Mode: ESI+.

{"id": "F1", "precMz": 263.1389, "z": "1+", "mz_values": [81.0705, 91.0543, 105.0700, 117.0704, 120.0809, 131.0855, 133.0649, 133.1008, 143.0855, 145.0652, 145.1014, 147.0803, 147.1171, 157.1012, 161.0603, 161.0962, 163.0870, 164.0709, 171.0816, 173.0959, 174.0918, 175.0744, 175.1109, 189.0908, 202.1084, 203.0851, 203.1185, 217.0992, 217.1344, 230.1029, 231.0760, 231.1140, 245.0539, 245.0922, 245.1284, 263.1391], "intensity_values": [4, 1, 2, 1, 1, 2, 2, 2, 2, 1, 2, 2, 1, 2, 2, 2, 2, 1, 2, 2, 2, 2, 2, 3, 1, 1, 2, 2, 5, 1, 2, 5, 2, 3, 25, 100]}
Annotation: Ion formula C14H19N2O3+; adduct and structure open. Elutes at 2.1 min.
Assigned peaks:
263.1391 C14H19N2O3+ (precursor)
245.1284 C14H17N2O2+ (loss of H2O)
231.1140 C13H15N2O2+ (loss of CH4O)
217.1344 C13H17N2O+ (loss of CH2O2)
203.1185 C12H15N2O+ (loss of C2H4O2)
189.0908 C12H13O2+ (loss of C2H6N2O)
174.0918 C11H12NO+ (loss of C3H7NO2)
173.0959 C12H13O+ (loss of C2H6N2O2)
171.0816 C12H11O+ (loss of C2H8N2O2)
164.0709 C9H10NO2+ (loss of C5H9NO)
163.0870 C9H11N2O+ (loss of C5H8O2)
161.0962 C11H13O+ (loss of C3H6N2O2)
161.0603 C10H9O2+ (loss of C4H10N2O)
157.1012 C12H13+ (loss of C2H6N2O3)
147.1171 C11H15+ (loss of C3H4N2O3)
147.0803 C10H11O+ (loss of C4H8N2O2)
145.1014 C11H13+ (loss of C3H6N2O3)
145.0652 C10H9O+ (loss of C4H10N2O2)
143.0855 C11H11+ (loss of C3H8N2O3)
133.1008 C10H13+ (loss of C4H6N2O3)
133.0649 C9H9O+ (loss of C5H10N2O2)
131.0855 C10H11+ (loss of C4H8N2O3)
120.0809 C8H10N+ (loss of C6H9NO3)
117.0704 C9H9+ (loss of C5H10N2O3)
105.0700 C8H9+ (loss of C6H10N2O3)
91.0543 C7H7+ (loss of C7H12N2O3)
81.0705 C6H9+ (loss of C8H10N2O3)

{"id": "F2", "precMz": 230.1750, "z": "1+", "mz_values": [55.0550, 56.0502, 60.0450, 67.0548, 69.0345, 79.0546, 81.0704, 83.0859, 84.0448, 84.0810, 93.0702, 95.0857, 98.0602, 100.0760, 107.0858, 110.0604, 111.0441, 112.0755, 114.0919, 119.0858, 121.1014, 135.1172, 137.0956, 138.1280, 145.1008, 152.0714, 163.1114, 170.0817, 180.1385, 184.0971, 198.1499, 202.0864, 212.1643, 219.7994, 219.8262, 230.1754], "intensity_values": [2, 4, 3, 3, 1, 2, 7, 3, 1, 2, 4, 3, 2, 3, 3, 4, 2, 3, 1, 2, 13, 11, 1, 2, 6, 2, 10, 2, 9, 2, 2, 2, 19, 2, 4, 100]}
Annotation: Ion formula C12H24NO3+; adduct and structure open. Elutes at 2.1 min.
Assigned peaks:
230.1754 C12H24NO3+ (precursor)
212.1643 C12H22NO2+ (loss of H2O)
198.1499 C11H20NO2+ (loss of CH4O)
180.1385 C11H18NO+ (loss of CH6O2)
163.1114 C11H15O+ (loss of CH9NO2)
145.1008 C11H13+ (loss of CH11NO3)
138.1280 C9H16N+ (loss of C3H8O3)
137.0956 C9H13O+ (loss of C3H11NO2)
135.1172 C10H15+ (loss of C2H9NO3)
121.1014 C9H13+ (loss of C3H11NO3)
119.0858 C9H11+ (loss of C3H13NO3)
114.0919 C6H12NO+ (loss of C6H12O2)
112.0755 C6H10NO+ (loss of C6H14O2)
111.0441 C6H7O2+ (loss of C6H17NO)
110.0604 C6H8NO+ (loss of C6H16O2)
107.0858 C8H11+ (loss of C4H13NO3)
100.0760 C5H10NO+ (loss of C7H14O2)
98.0602 C5H8NO+ (loss of C7H16O2)
95.0857 C7H11+ (loss of C5H13NO3)
93.0702 C7H9+ (loss of C5H15NO3)
84.0810 C5H10N+ (loss of C7H14O3)
84.0448 C4H6NO+ (loss of C8H18O2)
83.0859 C6H11+ (loss of C6H13NO3)
81.0704 C6H9+ (loss of C6H15NO3)
79.0546 C6H7+ (loss of C6H17NO3)
69.0345 C4H5O+ (loss of C8H19NO2)
67.0548 C5H7+ (loss of C7H17NO3)
60.0450 C2H6NO+ (loss of C10H18O2)
56.0502 C3H6N+ (loss of C9H18O3)
55.0550 C4H7+ (loss of C8H17NO3)

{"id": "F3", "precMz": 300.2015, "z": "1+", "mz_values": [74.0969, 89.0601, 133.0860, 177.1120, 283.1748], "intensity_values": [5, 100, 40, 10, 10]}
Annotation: Hexaethylene glycol, OCCOCCOCCOCCOCCOCCO; C12H26O7, [M+NH4]+. No standard was run. Class: Organooxygen compounds. Elutes at 2.1 min.
Assigned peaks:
283.1748 C12H27O7+ (loss of NH3)
133.0860 C6H13O3+ (loss of C6H17NO4)
89.0601 C4H9O2+
Candidates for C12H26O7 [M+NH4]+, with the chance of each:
Hexaethylene glycol, OCCOCCOCCOCCOCCOCCO 93%
none of these 7%

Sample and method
Source given for the study: environmental samples
Acquired on: Q Exactive
Sample metadata: method: LC-MS/MS positive mode, Q Exactive
Data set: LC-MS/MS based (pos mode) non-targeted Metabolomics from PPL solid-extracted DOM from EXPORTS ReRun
